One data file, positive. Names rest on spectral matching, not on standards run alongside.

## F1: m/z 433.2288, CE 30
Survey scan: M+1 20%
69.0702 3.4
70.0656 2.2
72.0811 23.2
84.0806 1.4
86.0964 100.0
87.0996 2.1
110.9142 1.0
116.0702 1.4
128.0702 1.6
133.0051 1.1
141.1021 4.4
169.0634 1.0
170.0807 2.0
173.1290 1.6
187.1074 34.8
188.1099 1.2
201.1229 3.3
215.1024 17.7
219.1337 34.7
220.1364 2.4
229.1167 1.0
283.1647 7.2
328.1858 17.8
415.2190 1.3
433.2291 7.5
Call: Likely formula C18H32N4O8 ([M+H]+, ion C18H33N4O8+). Likely class: Polypeptides. Retention time: 4.9 min.
Ranked candidates for C18H32N4O8 [M+H]+: CCC(C)C(NC(=O)C(NC(=O)C(N)CC(=O)O)C(C)C)C(=O)NC(CO)C(=O)O (in silico) (6%); CC(C)CC(NC(=O)C(NC(=O)C(N)CC(=O)O)C(C)C)C(=O)NC(CO)C(=O)O (in silico) (4%); something else (90%)
Assigned peaks: 72.0811 = C4H10N+; 86.0964 = C5H12N+; 141.1021 = C7H13N2O+; 187.1074 = C8H15N2O3+; 215.1024 = C9H15N2O4+; 219.1337 = C9H19N2O4+; 283.1647 = C14H23N2O4+; 328.1858 = C15H26N3O5+; 433.2291 = precursor

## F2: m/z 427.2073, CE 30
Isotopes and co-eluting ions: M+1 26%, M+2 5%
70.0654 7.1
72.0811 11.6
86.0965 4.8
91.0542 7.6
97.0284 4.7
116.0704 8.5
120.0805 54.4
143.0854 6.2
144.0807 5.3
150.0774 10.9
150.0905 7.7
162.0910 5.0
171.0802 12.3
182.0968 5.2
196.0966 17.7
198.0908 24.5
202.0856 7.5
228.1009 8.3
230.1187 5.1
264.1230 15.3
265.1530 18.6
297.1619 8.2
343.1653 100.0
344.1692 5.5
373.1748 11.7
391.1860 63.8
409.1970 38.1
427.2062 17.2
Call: Likely formula C20H30N2O8 ([M+H]+, ion C20H31N2O8+). Likely class: Carboxylic acids and derivatives. Retention time: 5.0 min.
Ranked candidates for C20H30N2O8 [M+H]+: CC(C)C(NC(=O)C(Cc1ccccc1)NCC(=O)C(O)C(O)C(O)CO)C(=O)O (in silico) (13%); something else (87%)
Assigned peaks: 70.0654 = C4H8N+; 72.0811 = C4H10N+; 86.0965 = C5H12N+; 91.0542 = C7H7+; 97.0284 = C5H5O2+; 116.0704 = C5H10NO2+; 120.0805 = C8H10N+; 143.0854 = C11H11+; 144.0807 = C10H10N+; 150.0905 = C9H12NO+; 162.0910 = C10H12NO+; 171.0802 = C12H11O+; 182.0968 = C13H12N+; 196.0966 = C10H14NO3+; 198.0908 = C13H12NO+; 202.0856 = C12H12NO2+; 228.1009 = C14H14NO2+; 264.1230 = C14H18NO4+; 343.1653 = C19H23N2O4+ (CH8O4 lost); 373.1748 = C20H25N2O5+ (3 H2O lost); 391.1860 = C20H27N2O6+ (2 H2O lost); 409.1970 = C20H29N2O7+ (H2O lost); 427.2062 = precursor

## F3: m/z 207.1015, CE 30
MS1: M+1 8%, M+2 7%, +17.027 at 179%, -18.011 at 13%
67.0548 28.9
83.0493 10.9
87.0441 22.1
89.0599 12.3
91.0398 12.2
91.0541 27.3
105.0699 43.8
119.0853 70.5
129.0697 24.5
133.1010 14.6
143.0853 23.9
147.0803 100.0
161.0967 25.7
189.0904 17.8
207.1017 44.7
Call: Composition C12H15O3+; not identified further. Retention time: 5.0 min.
Assigned peaks: 67.0548 = C5H7+; 83.0493 = C5H7O+; 87.0441 = C4H7O2+; 91.0398 = C3H7O3+; 91.0541 = C7H7+; 105.0699 = C8H9+; 119.0853 = C9H11+ (C3H4O3 lost); 129.0697 = C10H9+ (C2H6O3 lost); 143.0853 = C11H11+ (CH2O2 + H2O lost); 147.0803 = C10H11O+ (C2H4O2 lost); 161.0967 = C11H13O+ (CH2O2 lost); 189.0904 = C12H13O2+ (H2O lost); 207.1017 = precursor

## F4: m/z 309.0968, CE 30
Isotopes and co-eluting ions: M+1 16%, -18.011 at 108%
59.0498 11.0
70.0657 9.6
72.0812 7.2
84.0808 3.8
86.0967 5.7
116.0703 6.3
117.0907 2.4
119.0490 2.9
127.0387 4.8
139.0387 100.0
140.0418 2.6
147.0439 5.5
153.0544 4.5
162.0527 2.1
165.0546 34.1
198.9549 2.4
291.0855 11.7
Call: Likely formula C15H16O7 ([M+H]+, ion C15H17O7+). Retention time: 5.0 min.
Assigned peaks: 59.0498 = C3H7O+; 127.0387 = C6H7O3+; 139.0387 = C7H7O3+; 147.0439 = C9H7O2+; 153.0544 = C8H9O3+; 165.0546 = C9H9O3+; 291.0855 = C15H15O6+ (H2O lost)

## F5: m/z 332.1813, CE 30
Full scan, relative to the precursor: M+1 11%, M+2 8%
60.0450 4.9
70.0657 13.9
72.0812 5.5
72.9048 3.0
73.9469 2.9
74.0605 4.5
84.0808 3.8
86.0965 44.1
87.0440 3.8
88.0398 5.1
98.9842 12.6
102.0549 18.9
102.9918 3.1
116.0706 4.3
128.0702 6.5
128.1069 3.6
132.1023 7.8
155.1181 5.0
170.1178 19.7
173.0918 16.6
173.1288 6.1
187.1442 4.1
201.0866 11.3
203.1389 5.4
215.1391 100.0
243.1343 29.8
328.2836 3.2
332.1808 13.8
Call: Likely formula C14H25N3O6 ([M+H]+, ion C14H26N3O6+). Retention time: 5.0 min.
Assigned peaks: 60.0450 = C2H6NO+; 70.0657 = C4H8N+; 72.0812 = C4H10N+; 74.0605 = C3H8NO+; 86.0965 = C5H12N+; 88.0398 = C3H6NO2+; 102.0549 = C4H8NO2+; 116.0706 = C5H10NO2+; 128.0702 = C6H10NO2+; 132.1023 = C6H14NO2+; 155.1181 = C8H15N2O+; 170.1178 = C9H16NO2+; 173.0918 = C7H13N2O3+; 173.1288 = C8H17N2O2+; 187.1442 = C9H19N2O2+; 201.0866 = C8H13N2O4+; 203.1389 = C9H19N2O3+; 215.1391 = C10H19N2O3+; 243.1343 = C11H19N2O4+ (C3H7NO2 lost); 332.1808 = precursor

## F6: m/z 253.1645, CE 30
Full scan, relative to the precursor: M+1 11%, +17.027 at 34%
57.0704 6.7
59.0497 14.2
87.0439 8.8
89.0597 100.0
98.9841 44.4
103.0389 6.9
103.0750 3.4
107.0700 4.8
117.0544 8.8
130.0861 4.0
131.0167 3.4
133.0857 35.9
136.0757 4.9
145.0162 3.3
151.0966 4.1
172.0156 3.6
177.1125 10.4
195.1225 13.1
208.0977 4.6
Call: Likely formula C11H24O6 ([M+H]+, ion C11H25O6+). Likely class: Organooxygen compounds. Retention time: 5.1 min.
Assigned peaks: 57.0704 = C4H9+; 59.0497 = C3H7O+; 87.0439 = C4H7O2+; 89.0597 = C4H9O2+; 103.0389 = C4H7O3+; 107.0700 = C4H11O3+; 117.0544 = C5H9O3+; 151.0966 = C6H15O4+; 177.1125 = C8H17O4+ (C3H8O2 lost); 195.1225 = C8H19O5+ (C3H6O lost)

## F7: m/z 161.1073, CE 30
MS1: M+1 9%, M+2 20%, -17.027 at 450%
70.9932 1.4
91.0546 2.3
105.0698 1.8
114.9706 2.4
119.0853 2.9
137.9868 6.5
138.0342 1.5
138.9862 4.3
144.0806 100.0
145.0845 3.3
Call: Likely formula C10H12N2 ([M+H]+, ion C10H13N2+). Likely class: Indoles and derivatives. Retention time: 5.2 min.
Ranked candidates for C10H12N2 [M+H]+: Tryptamine, NCCc1c[nH]c2ccccc12 (47%); something else (53%)
Assigned peaks: 144.0806 = C10H10N+ (NH3 lost)

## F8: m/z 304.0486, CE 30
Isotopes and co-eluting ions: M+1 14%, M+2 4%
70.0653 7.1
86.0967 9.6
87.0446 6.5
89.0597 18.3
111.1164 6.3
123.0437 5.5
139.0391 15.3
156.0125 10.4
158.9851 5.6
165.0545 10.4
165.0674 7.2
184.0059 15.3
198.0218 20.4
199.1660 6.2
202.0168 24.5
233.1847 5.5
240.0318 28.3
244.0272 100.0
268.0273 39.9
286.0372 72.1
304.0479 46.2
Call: Likely formula C11H13NO7S ([M+H]+, ion C11H14NO7S+). Retention time: 5.2 min.
Assigned peaks: 70.0653 = C4H8N+; 87.0446 = C4H7O2+; 89.0597 = C4H9O2+; 123.0437 = C7H7O2+; 139.0391 = C7H7O3+; 165.0545 = C9H9O3+; 184.0059 = C7H6NO3S+; 198.0218 = C8H8NO3S+; 202.0168 = C7H8NO4S+; 240.0318 = C10H10NO4S+ (CH2O2 + H2O lost); 244.0272 = C9H10NO5S+ (C2H4O2 lost); 268.0273 = C11H10NO5S+ (2 H2O lost); 286.0372 = C11H12NO6S+ (H2O lost); 304.0479 = precursor

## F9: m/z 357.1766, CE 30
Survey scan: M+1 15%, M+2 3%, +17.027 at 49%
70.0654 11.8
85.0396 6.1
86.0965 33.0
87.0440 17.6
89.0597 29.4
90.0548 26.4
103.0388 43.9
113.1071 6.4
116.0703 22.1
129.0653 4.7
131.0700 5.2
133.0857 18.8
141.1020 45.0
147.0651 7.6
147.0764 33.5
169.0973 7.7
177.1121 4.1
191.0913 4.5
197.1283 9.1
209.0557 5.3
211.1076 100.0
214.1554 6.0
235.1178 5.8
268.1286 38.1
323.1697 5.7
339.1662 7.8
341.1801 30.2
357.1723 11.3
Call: Likely formula C15H24N4O6 ([M+H]+, ion C15H25N4O6+). Likely class: Carboxylic acids and derivatives. Retention time: 5.2 min.
Assigned peaks: 70.0654 = C4H8N+; 85.0396 = C3H5N2O+; 86.0965 = C5H12N+; 87.0440 = C4H7O2+; 89.0597 = C4H9O2+; 90.0548 = C3H8NO2+; 103.0388 = C4H7O3+; 113.1071 = C6H13N2+; 116.0703 = C5H10NO2+; 129.0653 = C5H9N2O2+; 131.0700 = C6H11O3+; 141.1020 = C7H13N2O+; 147.0651 = C6H11O4+; 147.0764 = C5H11N2O3+; 169.0973 = C8H13N2O2+; 177.1121 = C8H17O4+; 191.0913 = C8H15O5+; 197.1283 = C10H17N2O2+; 209.0557 = C9H9N2O4+; 211.1076 = C10H15N2O3+; 214.1554 = C10H20N3O2+; 268.1286 = C12H18N3O4+ (C3H7NO2 lost); 339.1662 = C15H23N4O5+ (H2O lost)

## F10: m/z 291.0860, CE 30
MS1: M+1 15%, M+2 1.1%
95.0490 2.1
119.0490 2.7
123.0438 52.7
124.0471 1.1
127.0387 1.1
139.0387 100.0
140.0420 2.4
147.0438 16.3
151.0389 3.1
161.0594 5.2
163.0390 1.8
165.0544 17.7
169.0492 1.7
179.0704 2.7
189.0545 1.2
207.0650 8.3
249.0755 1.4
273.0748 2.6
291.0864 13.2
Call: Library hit: epicatechin; C15H14O6; [M+H]+; Oc1cc(O)c2c(c1)OC(c1ccc(O)c(O)c1)C(O)C2. The isomer 3`,4,4`,5,7-Pentahydroxyflavan (Oc1cc(O)c2c(c1)OC(c1ccc(O)c(O)c1)CC2O) fits about as well. (Phenylpropanoids and polyketides > Flavonoids). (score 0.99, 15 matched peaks). Retention time: 5.3 min.
Assigned peaks: 95.0490 = C6H7O+; 119.0490 = C8H7O+; 123.0438 = C7H7O2+; 139.0387 = C7H7O3+; 147.0438 = C9H7O2+; 151.0389 = C8H7O3+; 161.0594 = C10H9O2+; 163.0390 = C9H7O3+; 165.0544 = C9H9O3+; 169.0492 = C8H9O4+; 179.0704 = C10H11O3+; 189.0545 = C11H9O3+; 207.0650 = C11H11O4+ (C4H4O2 lost); 249.0755 = C13H13O5+ (C2H2O lost); 273.0748 = C15H13O5+ (H2O lost); 291.0864 = precursor

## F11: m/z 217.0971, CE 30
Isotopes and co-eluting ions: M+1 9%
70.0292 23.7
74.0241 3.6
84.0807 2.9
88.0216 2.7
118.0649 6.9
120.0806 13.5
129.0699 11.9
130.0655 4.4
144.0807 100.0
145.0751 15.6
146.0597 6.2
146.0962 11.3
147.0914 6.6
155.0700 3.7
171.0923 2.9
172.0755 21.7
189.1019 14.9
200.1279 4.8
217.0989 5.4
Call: Composition C12H13N2O2+; not identified further. Likely class: Carboxylic acids and derivatives. Retention time: 5.3 min.
Assigned peaks: 70.0292 = C3H4NO+; 118.0649 = C8H8N+ (C4H5NO2 lost); 120.0806 = C8H10N+ (C4H3NO2 lost); 129.0699 = C10H9+ (C2H4N2O2 lost); 130.0655 = C9H8N+ (C3H5NO2 lost); 144.0807 = C10H10N+ (C2H3NO2 lost); 145.0751 = C9H9N2+ (C3H4O2 lost); 146.0597 = C9H8NO+ (C3H5NO lost); 146.0962 = C10H12N+ (C2HNO2 lost); 147.0914 = C9H11N2+ (C3H2O2 lost); 172.0755 = C11H10NO+ (CH3NO lost); 189.1019 = C11H13N2O+ (CO lost); 217.0989 = precursor

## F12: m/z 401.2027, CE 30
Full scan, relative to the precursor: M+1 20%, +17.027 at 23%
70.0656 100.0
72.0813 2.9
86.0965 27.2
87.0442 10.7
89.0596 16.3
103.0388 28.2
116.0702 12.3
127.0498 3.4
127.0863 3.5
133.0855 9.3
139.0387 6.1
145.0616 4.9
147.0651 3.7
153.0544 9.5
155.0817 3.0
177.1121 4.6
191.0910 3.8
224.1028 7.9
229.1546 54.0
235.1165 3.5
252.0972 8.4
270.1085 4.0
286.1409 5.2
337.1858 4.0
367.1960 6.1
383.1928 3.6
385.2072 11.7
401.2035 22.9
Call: Likely formula C17H28N4O7 ([M+H]+, ion C17H29N4O7+). Likely class: Polypeptides. Retention time: 5.4 min.
Ranked candidates for C17H28N4O7 [M+H]+: CCC(C)C(NC(=O)C1CCCN1C(=O)CNC(=O)C(N)CC(=O)O)C(=O)O (in silico) (9%); CC(C)CC(NC(=O)C1CCCN1C(=O)CNC(=O)C(N)CC(=O)O)C(=O)O (in silico) (4%); something else (87%)
Assigned peaks: 70.0656 = C4H8N+; 86.0965 = C5H12N+; 87.0442 = C4H7O2+; 89.0596 = C4H9O2+; 103.0388 = C4H7O3+; 116.0702 = C5H10NO2+; 139.0387 = C7H7O3+; 145.0616 = C5H9N2O3+; 153.0544 = C8H9O3+; 177.1121 = C8H17O4+; 224.1028 = C10H14N3O3+; 229.1546 = C11H21N2O3+; 252.0972 = C11H14N3O4+; 401.2035 = precursor

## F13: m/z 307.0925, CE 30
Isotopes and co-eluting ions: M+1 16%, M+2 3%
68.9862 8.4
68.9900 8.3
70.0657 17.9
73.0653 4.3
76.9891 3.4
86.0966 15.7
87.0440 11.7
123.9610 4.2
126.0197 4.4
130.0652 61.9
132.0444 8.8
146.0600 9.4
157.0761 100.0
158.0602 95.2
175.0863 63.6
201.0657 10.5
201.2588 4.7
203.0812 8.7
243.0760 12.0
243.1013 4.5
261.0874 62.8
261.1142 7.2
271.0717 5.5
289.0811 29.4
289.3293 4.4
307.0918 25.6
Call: Likely formula C14H14N2O6 ([M+H]+, ion C14H15N2O6+). Retention time: 5.5 min.
Assigned peaks: 70.0657 = C4H8N+; 73.0653 = C4H9O+; 87.0440 = C4H7O2+; 130.0652 = C9H8N+; 132.0444 = C8H6NO+; 146.0600 = C9H8NO+; 157.0761 = C10H9N2+; 158.0602 = C10H8NO+; 175.0863 = C10H11N2O+; 201.0657 = C11H9N2O2+; 203.0812 = C11H11N2O2+; 243.0760 = C13H11N2O3+ (CH2O2 + H2O lost); 261.0874 = C13H13N2O4+ (CH2O2 lost); 271.0717 = C14H11N2O4+ (2 H2O lost); 289.0811 = C14H13N2O5+ (H2O lost); 307.0918 = precursor

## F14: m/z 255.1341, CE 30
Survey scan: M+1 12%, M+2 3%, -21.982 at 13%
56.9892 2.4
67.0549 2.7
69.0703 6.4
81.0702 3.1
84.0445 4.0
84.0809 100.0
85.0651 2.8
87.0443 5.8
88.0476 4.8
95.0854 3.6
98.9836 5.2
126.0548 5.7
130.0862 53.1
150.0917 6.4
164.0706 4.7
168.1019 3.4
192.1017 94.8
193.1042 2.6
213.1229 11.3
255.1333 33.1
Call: Likely formula C12H18N2O4 ([M+H]+, ion C12H19N2O4+). Likely class: Carboxylic acids and derivatives. Retention time: 5.6 min.
Ranked candidates for C12H18N2O4 [M+H]+: Pyridosine, Cc1cc(=O)c(O)cn1CCCCC(N)C(=O)O (18%); 6-(2-acetyl-3-hydroxypyrrol-1-yl)-2-aminohexanoic acid, CC(=O)c1c(O)ccn1CCCCC(N)C(=O)O (3%); something else (79%)
Assigned peaks: 69.0703 = C5H9+; 84.0445 = C4H6NO+; 84.0809 = C5H10N+; 87.0443 = C4H7O2+; 126.0548 = C6H8NO2+; 130.0862 = C6H12NO2+; 150.0917 = C9H12NO+; 164.0706 = C9H10NO2+ (C3H9NO2 lost); 192.1017 = C11H14NO2+ (CH5NO2 lost); 213.1229 = C10H17N2O3+ (C2H2O lost); 255.1333 = precursor

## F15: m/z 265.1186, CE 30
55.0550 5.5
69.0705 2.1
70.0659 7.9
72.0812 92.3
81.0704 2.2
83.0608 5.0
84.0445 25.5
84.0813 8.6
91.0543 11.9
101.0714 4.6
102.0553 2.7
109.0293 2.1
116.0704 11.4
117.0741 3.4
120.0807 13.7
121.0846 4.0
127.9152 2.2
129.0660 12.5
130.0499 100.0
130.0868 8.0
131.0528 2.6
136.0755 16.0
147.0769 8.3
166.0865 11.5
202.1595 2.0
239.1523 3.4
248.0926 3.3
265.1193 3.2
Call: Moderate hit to Phenylacetylglutamine, NC(=O)CCC(NC(=O)Cc1ccccc1)C(=O)O; C13H16N2O4 as [M+H]+. The formula is firmer than the structure. Class: Carboxylic acids and derivatives. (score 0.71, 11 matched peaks). Retention time: 5.6 min.
Assigned peaks: 83.0608 = C4H7N2+; 84.0445 = C4H6NO+; 91.0543 = C7H7+; 101.0714 = C4H9N2O+; 102.0553 = C4H8NO2+; 129.0660 = C5H9N2O2+; 130.0499 = C5H8NO3+; 136.0755 = C8H10NO+; 147.0769 = C5H11N2O3+; 265.1193 = precursor

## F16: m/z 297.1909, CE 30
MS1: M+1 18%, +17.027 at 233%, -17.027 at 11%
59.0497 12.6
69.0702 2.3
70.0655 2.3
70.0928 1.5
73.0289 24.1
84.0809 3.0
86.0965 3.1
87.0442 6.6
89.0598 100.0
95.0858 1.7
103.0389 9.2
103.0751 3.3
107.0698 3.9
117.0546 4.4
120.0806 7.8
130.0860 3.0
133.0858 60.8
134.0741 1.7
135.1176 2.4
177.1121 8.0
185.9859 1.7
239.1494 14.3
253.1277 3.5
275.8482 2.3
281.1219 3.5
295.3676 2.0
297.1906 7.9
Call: Likely formula C13H28O7 ([M+H]+, ion C13H29O7+). Likely class: Organooxygen compounds. Retention time: 5.6 min.
Ranked candidates for C13H28O7 [M+H]+: hexaethylene glycol monomethyl ether, COCCOCCOCCOCCOCCOCCO (19%); CC(CO)OCCOCCOCCOCCOCCO (in silico) (11%); OCCCOCCOCCOCCOCCOCCO (10%); CC(O)COCCOCCOCCOCCOCCO (9%); something else (51%)
Assigned peaks: 59.0497 = C3H7O+; 73.0289 = C3H5O2+; 87.0442 = C4H7O2+; 89.0598 = C4H9O2+; 103.0389 = C4H7O3+; 117.0546 = C5H9O3+; 177.1121 = C8H17O4+; 239.1494 = C10H23O6+ (C3H6O lost); 297.1906 = precursor

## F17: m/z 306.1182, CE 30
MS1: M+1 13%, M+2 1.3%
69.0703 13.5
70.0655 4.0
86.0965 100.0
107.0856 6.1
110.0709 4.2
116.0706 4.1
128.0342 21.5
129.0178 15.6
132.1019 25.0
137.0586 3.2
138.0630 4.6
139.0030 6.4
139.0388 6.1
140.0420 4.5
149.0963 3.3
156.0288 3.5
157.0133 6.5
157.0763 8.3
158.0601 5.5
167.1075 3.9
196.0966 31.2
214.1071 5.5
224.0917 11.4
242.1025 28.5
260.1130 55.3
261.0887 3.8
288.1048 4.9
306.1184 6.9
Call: Composition C12H20NO8+; not identified further. Likely class: Carboxylic acids and derivatives. Retention time: 5.7 min.
Assigned peaks: 69.0703 = C5H9+; 86.0965 = C5H12N+; 107.0856 = C8H11+; 116.0706 = C5H10NO2+; 128.0342 = C5H6NO3+; 129.0178 = C5H5O4+; 132.1019 = C6H14NO2+; 139.0388 = C7H7O3+; 157.0133 = C6H5O5+; 158.0601 = C10H8NO+; 196.0966 = C10H14NO3+; 214.1071 = C10H16NO4+ (C2H4O4 lost); 224.0917 = C11H14NO4+ (CH6O4 lost); 242.1025 = C11H16NO5+ (CH2O2 + H2O lost); 260.1130 = C11H18NO6+ (CH2O2 lost); 306.1184 = precursor

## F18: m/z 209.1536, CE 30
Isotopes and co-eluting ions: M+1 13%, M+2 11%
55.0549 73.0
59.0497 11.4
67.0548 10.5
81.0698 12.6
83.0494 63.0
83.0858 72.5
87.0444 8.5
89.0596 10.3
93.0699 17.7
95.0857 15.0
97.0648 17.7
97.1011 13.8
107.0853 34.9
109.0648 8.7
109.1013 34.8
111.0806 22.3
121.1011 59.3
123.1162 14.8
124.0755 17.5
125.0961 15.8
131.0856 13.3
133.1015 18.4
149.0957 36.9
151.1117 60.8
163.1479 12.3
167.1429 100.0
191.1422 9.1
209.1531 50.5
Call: Composition C13H21O2+; not identified further. Retention time: 5.7 min.
Assigned peaks: 55.0549 = C4H7+; 59.0497 = C3H7O+; 67.0548 = C5H7+; 81.0698 = C6H9+; 83.0494 = C5H7O+; 83.0858 = C6H11+; 87.0444 = C4H7O2+; 93.0699 = C7H9+; 95.0857 = C7H11+; 97.0648 = C6H9O+; 97.1011 = C7H13+; 107.0853 = C8H11+; 109.0648 = C7H9O+; 109.1013 = C8H13+; 111.0806 = C7H11O+ (C6H10O lost); 121.1011 = C9H13+ (C4H8O2 lost); 123.1162 = C9H15+ (C4H6O2 lost); 125.0961 = C8H13O+ (C5H8O lost); 131.0856 = C10H11+ (C3H10O2 lost); 149.0957 = C10H13O+ (C3H8O lost); 151.1117 = C10H15O+ (C3H6O lost); 163.1479 = C12H19+ (CH2O2 lost); 167.1429 = C11H19O+ (C2H2O lost); 191.1422 = C13H19O+ (H2O lost); 209.1531 = precursor

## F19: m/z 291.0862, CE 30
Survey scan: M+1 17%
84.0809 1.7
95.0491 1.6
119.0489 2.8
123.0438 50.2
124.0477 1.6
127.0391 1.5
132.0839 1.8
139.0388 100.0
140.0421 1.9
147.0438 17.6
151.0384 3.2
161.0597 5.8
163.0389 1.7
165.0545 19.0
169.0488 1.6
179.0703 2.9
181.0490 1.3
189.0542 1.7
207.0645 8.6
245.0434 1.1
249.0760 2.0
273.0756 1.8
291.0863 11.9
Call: [M+H]+ of epicatechin (C15H14O6); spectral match. Oc1cc(O)c2c(c1)OC(c1ccc(O)c(O)c1)C(O)C2 Alternative with the same formula: 3`,4,4`,5,7-Pentahydroxyflavan (Oc1cc(O)c2c(c1)OC(c1ccc(O)c(O)c1)CC2O). Class: Phenylpropanoids and polyketides / Flavonoids. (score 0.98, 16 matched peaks). Retention time: 5.8 min.
Assigned peaks: 95.0491 = C6H7O+; 119.0489 = C8H7O+; 123.0438 = C7H7O2+; 139.0388 = C7H7O3+; 147.0438 = C9H7O2+; 151.0384 = C8H7O3+; 161.0597 = C10H9O2+; 163.0389 = C9H7O3+; 165.0545 = C9H9O3+; 169.0488 = C8H9O4+; 179.0703 = C10H11O3+; 181.0490 = C9H9O4+; 189.0542 = C11H9O3+; 207.0645 = C11H11O4+ (C4H4O2 lost); 249.0760 = C13H13O5+ (C2H2O lost); 273.0756 = C15H13O5+ (H2O lost); 291.0863 = precursor

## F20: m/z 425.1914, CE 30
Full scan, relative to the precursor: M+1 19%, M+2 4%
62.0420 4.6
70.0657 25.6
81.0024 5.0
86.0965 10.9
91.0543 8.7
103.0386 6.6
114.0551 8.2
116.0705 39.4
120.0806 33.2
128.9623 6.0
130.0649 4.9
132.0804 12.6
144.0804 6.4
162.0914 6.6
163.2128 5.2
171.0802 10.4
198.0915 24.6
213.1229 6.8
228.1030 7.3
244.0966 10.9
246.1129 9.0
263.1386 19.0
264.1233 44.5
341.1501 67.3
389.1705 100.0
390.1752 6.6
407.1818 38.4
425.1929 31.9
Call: Likely formula C20H28N2O8 ([M+H]+, ion C20H29N2O8+). Likely class: Carboxylic acids and derivatives. Retention time: 5.8 min.
Ranked candidates for C20H28N2O8 [M+H]+: O=C(CNC(Cc1ccccc1)C(=O)N1CCCC1C(=O)O)C(O)C(O)C(O)CO (in silico) (13%); O=C(O)C1CCCN1C(=O)C(Cc1ccccc1)NCC1(O)OC(CO)C(O)C1O (in silico) (4%); something else (83%)
Assigned peaks: 70.0657 = C4H8N+; 86.0965 = C5H12N+; 91.0543 = C7H7+; 103.0386 = C4H7O3+; 114.0551 = C5H8NO2+; 116.0705 = C5H10NO2+; 120.0806 = C8H10N+; 130.0649 = C9H8N+; 132.0804 = C9H10N+; 144.0804 = C10H10N+; 162.0914 = C10H12NO+; 171.0802 = C12H11O+; 198.0915 = C13H12NO+; 213.1229 = C10H17N2O3+; 244.0966 = C14H14NO3+; 246.1129 = C14H16NO3+; 263.1386 = C14H19N2O3+; 264.1233 = C14H18NO4+; 341.1501 = C19H21N2O4+ (CH8O4 lost); 389.1705 = C20H25N2O6+ (2 H2O lost); 407.1818 = C20H27N2O7+ (H2O lost); 425.1929 = precursor

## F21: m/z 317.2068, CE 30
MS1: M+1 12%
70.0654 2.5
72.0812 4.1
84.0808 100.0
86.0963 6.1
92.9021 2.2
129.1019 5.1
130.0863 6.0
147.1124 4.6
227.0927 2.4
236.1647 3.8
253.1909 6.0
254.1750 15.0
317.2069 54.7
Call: Likely formula C15H28N2O5 ([M+H]+, ion C15H29N2O5+). Likely class: Carboxylic acids and derivatives. Retention time: 5.8 min.
Ranked candidates for C15H28N2O5 [M+H]+: 9-[[(5S)-5-amino-5-carboxypentyl]amino]-9-oxononanoic acid, NC(CCCCNC(=O)CCCCCCCC(=O)O)C(=O)O (34%); 9-[[(1S)-5-amino-1-carboxypentyl]amino]-9-oxononanoic acid, NCCCCC(NC(=O)CCCCCCCC(=O)O)C(=O)O (in silico) (13%); something else (53%)
Assigned peaks: 72.0812 = C4H10N+; 84.0808 = C5H10N+; 86.0963 = C5H12N+; 129.1019 = C6H13N2O+; 130.0863 = C6H12NO2+; 147.1124 = C6H15N2O2+; 253.1909 = C14H25N2O2+ (CH2O2 + H2O lost); 254.1750 = C14H24NO3+ (CH5NO2 lost); 317.2069 = precursor

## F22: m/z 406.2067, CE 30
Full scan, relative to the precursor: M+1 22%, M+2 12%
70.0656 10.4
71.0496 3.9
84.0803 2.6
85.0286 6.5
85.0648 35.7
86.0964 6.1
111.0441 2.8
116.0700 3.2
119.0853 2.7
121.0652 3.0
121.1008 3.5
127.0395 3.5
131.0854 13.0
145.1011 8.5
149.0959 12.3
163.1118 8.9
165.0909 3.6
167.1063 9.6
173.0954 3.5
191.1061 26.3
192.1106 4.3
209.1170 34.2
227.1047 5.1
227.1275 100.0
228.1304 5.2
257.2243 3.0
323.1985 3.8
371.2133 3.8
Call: Composition C18H32NO9+; not identified further. Likely class: Fatty Acyls. Retention time: 5.8 min.
Assigned peaks: 85.0286 = C4H5O2+; 85.0648 = C5H9O+; 131.0854 = C10H11+; 145.1011 = C11H13+; 149.0959 = C10H13O+; 163.1118 = C11H15O+; 167.1063 = C10H15O2+; 191.1061 = C12H15O2+; 209.1170 = C12H17O3+; 227.1275 = C12H19O4+

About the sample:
Mass spectrometer: Thermo Scientific Q Exactive Plus
Accession: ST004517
